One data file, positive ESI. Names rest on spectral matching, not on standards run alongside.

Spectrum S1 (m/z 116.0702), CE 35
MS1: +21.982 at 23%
HIGH, > 30 %:
116.070 [precursor]	70.065 [C4H8N+ (CH2O2 lost)]	55.018 [C3H3O+ (C2H7NO lost)]
MID, 10–30 %:
98.060 [C5H8NO+ (H2O lost)]	59.073	58.065 [C3H8N+ (C2H2O2 lost)]
LOW, ≤ 10 %:
57.033 [C3H5O+ (C2H5NO lost)]	55.054 [C4H7+ (CH3NO2 lost)]
What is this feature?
Ion C5H10NO2+, likely [M+H]+ of C5H9NO2; structure open. Retention 3.8 min.
Structure candidates for C5H9NO2 [M+H]+, most likely first: Proline, O=C(O)C1CCCN1 0.47 | 4-iminopentanoic acid, CC(=N)CCC(=O)O 0.06 | not listed 0.47

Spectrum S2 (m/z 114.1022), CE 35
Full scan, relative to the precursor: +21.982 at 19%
HIGH, > 30 %:
114.102 [precursor]	55.054 [C4H7+ (CH5N3 lost)]
MID, 10–30 %:
79.054	72.080 [C4H10N+ (CH2N2 lost)]	72.055	60.055
LOW, ≤ 10 %:
97.076 [C5H9N2+ (NH3 lost)]	91.947	64.908
Best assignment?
Ion C5H12N3+, likely [M+H]+ of C5H11N3; structure open. Class: Organonitrogen compounds. Retention 3.8 min.
Structure candidates for C5H11N3 [M+H]+, most likely first: 2-but-3-enylguanidine, C=CCCN=C(N)N 0.34 | 2-(cyclopropylmethyl)guanidine, NC(N)=NCC1CC1 0.05 | not listed 0.61

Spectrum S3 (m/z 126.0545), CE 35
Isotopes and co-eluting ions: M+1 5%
HIGH, > 30 %:
126.054 [precursor]
LOW, ≤ 10 %:
109.028 [C6H5O2+ (NH3 lost)]	108.044 [C6H6NO+ (H2O lost)]	98.060 [C5H8NO+ (CO lost)]	81.928	81.033 [C5H5O+ (CH3NO lost)]	80.049 [C5H6N+ (CH2O2 lost)]	71.012 [C3H3O2+ (C3H5N lost)]	70.882	70.065 [C4H8N+ (C2O2 lost)]	68.997 [C3HO2+ (C3H7N lost)]	64.912	61.893	58.065	57.033 [C3H5O+ (C3H3NO lost)]	56.050	56.049 [C3H6N+ (C3H2O2 lost)]	55.054 [C4H7+ (C2HNO2 lost)]	55.018 [C3H3O+ (C3H5NO lost)]	54.033 [C3H4N+ (C3H4O2 lost)]	53.038 [C4H5+ (C2H3NO2 lost)]
Annotation?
Composition C6H8NO2+; not identified further. Retention 3.8 min.

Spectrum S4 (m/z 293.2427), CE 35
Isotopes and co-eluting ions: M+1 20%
HIGH, > 30 %:
160.132 [C8H18NO2+ (*CCN(CC(C)O)CC(C)O)]
MID, 10–30 %:
142.122 [C8H16NO+]
LOW, ≤ 10 %:
293.242 [precursor]	234.217	127.114	102.091 [C5H12NO+]	98.096	84.080 [C5H10N+]	59.049 [C3H7O+]	58.896
Best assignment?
Neutral formula C14H32N2O4 ([M+H]+); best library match Edetol, SMILES CC(O)CN(CCN(CC(C)O)CC(C)O)CC(C)O. Compound class: Organic nitrogen compounds / Organonitrogen compounds. Retention 3.8 min.

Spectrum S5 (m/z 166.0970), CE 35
HIGH, > 30 %:
70.065 [C4H8N+ (C4H4N2O lost)]	69.044 [C3H5N2+ (C5H7NO lost)]
MID, 10–30 %:
166.097 [precursor]	138.102 [C7H12N3+ (CO lost)]
LOW, ≤ 10 %:
124.086 [C6H10N3+ (C2H2O lost)]	120.080	74.104
What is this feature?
Composition C8H12N3O+; not identified further. Retention 3.8 min.

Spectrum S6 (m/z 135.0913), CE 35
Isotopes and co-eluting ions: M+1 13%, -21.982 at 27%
HIGH, > 30 %:
135.091 [precursor]	91.054 [C7H7+ (CH4N2 lost)]
MID, 10–30 %:
118.065 [C8H8N+ (NH3 lost)]	80.049 [C5H6N+ (C3H5N lost)]
LOW, ≤ 10 %:
79.054 [C6H7+ (C2H4N2 lost)]	77.045
Identity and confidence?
Ion C8H11N2+, likely [M+H]+ of C8H10N2; structure open. Class: Benzene and substituted derivatives. Retention 3.8 min.
Structure candidates for C8H10N2 [M+H]+, most likely first: Benzeneethanimidamide, N=C(N)Cc1ccccc1 0.46 | not listed 0.54

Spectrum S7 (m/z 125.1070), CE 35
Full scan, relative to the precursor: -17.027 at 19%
HIGH, > 30 %:
125.107 [precursor]
MID, 10–30 %:
83.060 [C4H7N2+ (C3H6 lost)]
LOW, ≤ 10 %:
107.060	80.049 [C5H6N+ (C2H7N lost)]	70.065 [C4H8N+ (C3H5N lost)]	56.049 [C3H6N+ (C4H7N lost)]
What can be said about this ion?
Composition C7H13N2+; not identified further. Retention 3.8 min.

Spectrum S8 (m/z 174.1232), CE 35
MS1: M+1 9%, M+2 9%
HIGH, > 30 %:
174.123 [precursor]	115.075 [C6H11O2+ (CH5N3 lost)]	73.064 [C4H9O+]	55.054 [C4H7+]
MID, 10–30 %:
100.075 [C5H10NO+ (C2H6N2O lost)]
LOW, ≤ 10 %:
146.059	132.101	91.949	83.049 [C5H7O+ (C2H9N3O lost)]	82.065 [C5H8N+ (C2H8N2O2 lost)]	56.049 [C3H6N+]
Which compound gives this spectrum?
Ion C7H16N3O2+, likely [M+H]+ of C7H15N3O2; structure open. Retention 3.8 min.

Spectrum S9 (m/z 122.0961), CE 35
HIGH, > 30 %:
105.069 [C8H9+ (NH3 lost)]
MID, 10–30 %:
122.096 [precursor]	103.054	95.049	79.054 [C6H7+ (C2H5N lost)]
LOW, ≤ 10 %:
113.930	93.057	77.038 [C6H5+ (C2H7N lost)]
Annotation?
Composition C8H12N+; not identified further. Class: Benzene and substituted derivatives. Retention 3.8 min.

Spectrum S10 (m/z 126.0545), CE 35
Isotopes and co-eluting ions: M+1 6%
HIGH, > 30 %:
126.054 [precursor]
LOW, ≤ 10 %:
124.070	109.028 [C6H5O2+ (NH3 lost)]	108.044 [C6H6NO+ (H2O lost)]	98.060 [C5H8NO+ (CO lost)]	84.080	81.033 [C5H5O+ (CH3NO lost)]	80.049 [C5H6N+ (CH2O2 lost)]	71.012 [C3H3O2+ (C3H5N lost)]	70.065 [C4H8N+ (C2O2 lost)]	68.997 [C3HO2+ (C3H7N lost)]	63.971	57.033 [C3H5O+ (C3H3NO lost)]	56.049 [C3H6N+ (C3H2O2 lost)]	55.054 [C4H7+ (C2HNO2 lost)]	55.018 [C3H3O+ (C3H5NO lost)]	54.034 [C3H4N+ (C3H4O2 lost)]	53.038 [C4H5+ (C2H3NO2 lost)]
What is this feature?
Composition C6H8NO2+; not identified further. Retention 3.8 min.

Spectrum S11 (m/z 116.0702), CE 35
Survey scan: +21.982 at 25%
HIGH, > 30 %:
70.065 [C4H8N+ (CH2O2 lost)]
MID, 10–30 %:
116.070 [precursor]
LOW, ≤ 10 %:
76.990	59.073
Identity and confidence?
Composition C5H10NO2+; not identified further. Class: Carboxylic acids and derivatives. Possibly formed in the source. Retention 3.8 min.

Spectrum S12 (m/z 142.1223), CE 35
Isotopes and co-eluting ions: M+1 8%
HIGH, > 30 %:
84.080 [C5H10N+ (C3H6O lost)]	72.080 [C4H10N+ (C4H6O lost)]
LOW, ≤ 10 %:
142.122 [precursor]	114.102	67.054	56.049 [C3H6N+ (C5H10O lost)]	55.054 [C4H7+ (C4H9NO lost)]
Identity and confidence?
Composition C8H16NO+; not identified further. Possibly formed in the source. Retention 3.8 min.

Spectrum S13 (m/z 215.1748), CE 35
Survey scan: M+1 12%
HIGH, > 30 %:
215.175 [precursor]	128.143 [C8H18N+ (C3H5NO2 lost)]
MID, 10–30 %:
169.169 [C10H21N2+ (CH2O2 lost)]	72.080 [C4H10N+]
LOW, ≤ 10 %:
179.849	121.969	113.142	86.096 [C5H12N+]	74.096 [C4H12N+]	64.040 [CH6NO2+]
Which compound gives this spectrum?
Ion C11H23N2O2+, likely [M+H]+ of C11H22N2O2; structure open. Retention 3.8 min.
Structure candidates for C11H22N2O2 [M+H]+, most likely first: CCCCN(CCCC)N=C(C)C(=O)O (in silico) 0.18 | 2-[(dibutylamino)methylideneamino]acetic acid, CCCCN(C=NCC(=O)O)CCCC 0.05 | 2-(octylhydrazinylidene)propanoic acid, CCCCCCCCNN=C(C)C(=O)O 0.05 | 2-(2-ethylhexylhydrazinylidene)propanoic acid, CCCCC(CC)CNN=C(C)C(=O)O 0.04 | not listed 0.68

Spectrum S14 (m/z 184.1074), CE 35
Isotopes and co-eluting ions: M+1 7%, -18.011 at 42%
HIGH, > 30 %:
166.097 [C8H12N3O+ (H2O lost)]	70.065 [C4H8N+]
MID, 10–30 %:
184.107 [precursor]	138.102 [C7H12N3+ (CH2O2 lost)]	69.044 [C3H5N2+]
LOW, ≤ 10 %:
139.122	139.086	114.066	95.060 [C5H7N2+ (C3H7NO2 lost)]	71.049 [C4H7O+]	68.049 [C4H6N+]
Annotation?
Composition C8H14N3O2+; not identified further. Retention 3.9 min.

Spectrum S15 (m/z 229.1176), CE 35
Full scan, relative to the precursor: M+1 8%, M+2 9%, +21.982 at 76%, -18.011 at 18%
HIGH, > 30 %:
116.070 [C5H10NO2+]	70.065 [C4H8N+]
MID, 10–30 %:
173.092 [C7H13N2O3+ (C3H4O lost)]
LOW, ≤ 10 %:
163.964	130.043	63.988	55.967
What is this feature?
Ion C10H17N2O4+, likely [M+H]+ of C10H16N2O4; structure open. Class: Carboxylic acids and derivatives. Retention 3.9 min.
Structure candidates for C10H16N2O4 [M+H]+, most likely first: 1-[2-(propanoylamino)acetyl]pyrrolidine-2-carboxylic acid, CCC(=O)NCC(=O)N1CCCC1C(=O)O (in silico) 0.22 | not listed 0.78

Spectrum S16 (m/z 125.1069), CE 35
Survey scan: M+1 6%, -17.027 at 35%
HIGH, > 30 %:
125.107 [precursor]
MID, 10–30 %:
97.076 [C5H9N2+ (C2H4 lost)]
LOW, ≤ 10 %:
110.083	85.869	84.044	83.060 [C4H7N2+ (C3H6 lost)]	56.049 [C3H6N+ (C4H7N lost)]
Annotation?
Composition C7H13N2+; not identified further. Retention 3.9 min.

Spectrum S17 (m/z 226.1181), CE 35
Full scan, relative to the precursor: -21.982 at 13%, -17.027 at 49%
HIGH, > 30 %:
209.091 [C10H13N2O3+ (NH3 lost)]	181.096 [C9H13N2O2+ (CH3NO lost)]	70.065 [C4H8N+]
MID, 10–30 %:
226.117 [precursor]	114.054 [C5H8NO2+]	86.060 [C4H8NO+]	84.044 [C4H6NO+]	68.049 [C4H6N+]
LOW, ≤ 10 %:
221.852
Best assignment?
Composition C10H16N3O3+; not identified further. Retention 3.9 min.

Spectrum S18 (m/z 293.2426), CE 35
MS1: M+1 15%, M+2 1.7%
HIGH, > 30 %:
160.133 [C8H18NO2+ (*CCN(CC(C)O)CC(C)O)]
MID, 10–30 %:
293.243 [precursor]	142.122 [C8H16NO+]
LOW, ≤ 10 %:
102.091 [C5H12NO+]	100.075	98.096	84.080 [C5H10N+]	59.049 [C3H7O+]
Annotation?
Level 2: Edetol | C14H32N2O4 | [M+H]+ | CC(O)CN(CCN(CC(C)O)CC(C)O)CC(C)O. Belongs to Organic nitrogen compounds / Organonitrogen compounds. Retention 3.9 min.

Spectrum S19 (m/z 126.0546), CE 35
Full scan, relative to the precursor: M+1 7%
HIGH, > 30 %:
126.054 [precursor]
LOW, ≤ 10 %:
108.044 [C6H6NO+ (H2O lost)]	98.060 [C5H8NO+ (CO lost)]	92.129	81.033 [C5H5O+ (CH3NO lost)]	80.049 [C5H6N+ (CH2O2 lost)]	74.918	71.012 [C3H3O2+ (C3H5N lost)]	70.065 [C4H8N+ (C2O2 lost)]	68.997 [C3HO2+ (C3H7N lost)]	57.033 [C3H5O+ (C3H3NO lost)]	56.964	56.049 [C3H6N+ (C3H2O2 lost)]	56.043	56.004	55.054 [C4H7+ (C2HNO2 lost)]	54.034 [C3H4N+ (C3H4O2 lost)]	53.038 [C4H5+ (C2H3NO2 lost)]	51.932
Annotation?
Ion C6H8NO2+, likely [M+H]+ of C6H7NO2; structure open. Retention 3.9 min.
Structure candidates for C6H7NO2 [M+H]+, most likely first: 2-methyl-4H-1,4-oxazepin-5-one, CC1=CNC(=O)C=CO1 0.06 | Cc1occc(=O)c1N (in silico) 0.04 | Cc1c(N)occc1=O (in silico) 0.03 | not listed 0.87

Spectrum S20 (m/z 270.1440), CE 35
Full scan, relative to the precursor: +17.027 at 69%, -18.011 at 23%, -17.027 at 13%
HIGH, > 30 %:
114.091 [C6H12NO+]	101.071 [C4H9N2O+]	86.096 [C5H12N+]	84.044 [C4H6NO+]
MID, 10–30 %:
69.070 [C5H9+]
Best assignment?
Ion C12H20N3O4+, likely [M+H]+ of C12H19N3O4; structure open. Class: Carboxylic acids and derivatives. Retention 3.9 min.

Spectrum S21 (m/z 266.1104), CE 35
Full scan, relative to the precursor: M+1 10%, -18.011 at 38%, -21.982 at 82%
HIGH, > 30 %:
218.881	160.037 [C7H7NNaO2+]	125.070 [C6H9N2O+]	116.070 [C5H10NO2+]	91.047	84.916	70.065 [C4H8N+]	55.052
Best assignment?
Composition C10H17N3NaO4+; not identified further. Class: Carboxylic acids and derivatives. This ion alone may not settle the call. Retention 3.9 min.

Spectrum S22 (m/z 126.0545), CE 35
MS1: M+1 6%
HIGH, > 30 %:
126.054 [precursor]
LOW, ≤ 10 %:
109.028 [C6H5O2+ (NH3 lost)]	108.044 [C6H6NO+ (H2O lost)]	98.059 [C5H8NO+ (CO lost)]	81.033 [C5H5O+ (CH3NO lost)]	80.049 [C5H6N+ (CH2O2 lost)]	71.012 [C3H3O2+ (C3H5N lost)]	70.065 [C4H8N+ (C2O2 lost)]	68.997 [C3HO2+ (C3H7N lost)]	57.033 [C3H5O+ (C3H3NO lost)]	56.964	56.049 [C3H6N+ (C3H2O2 lost)]	55.054 [C4H7+ (C2HNO2 lost)]	55.018 [C3H3O+ (C3H5NO lost)]	54.034 [C3H4N+ (C3H4O2 lost)]	53.038 [C4H5+ (C2H3NO2 lost)]
What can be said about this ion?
Ion C6H8NO2+, likely [M+H]+ of C6H7NO2; structure open. Retention 3.9 min.
Structure candidates for C6H7NO2 [M+H]+, most likely first: 2-methyl-4H-1,4-oxazepin-5-one, CC1=CNC(=O)C=CO1 0.06 | Cc1occc(=O)c1N (in silico) 0.04 | Cc1c(N)occc1=O (in silico) 0.03 | not listed 0.87

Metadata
Acquired on: Obitrap ID-X Tribrid
Study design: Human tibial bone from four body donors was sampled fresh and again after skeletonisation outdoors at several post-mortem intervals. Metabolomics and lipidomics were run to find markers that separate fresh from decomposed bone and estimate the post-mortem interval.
Run type: pooled QC
Method: HILIC, positive ESI, metabolomics
Run details: material: Bone
Study: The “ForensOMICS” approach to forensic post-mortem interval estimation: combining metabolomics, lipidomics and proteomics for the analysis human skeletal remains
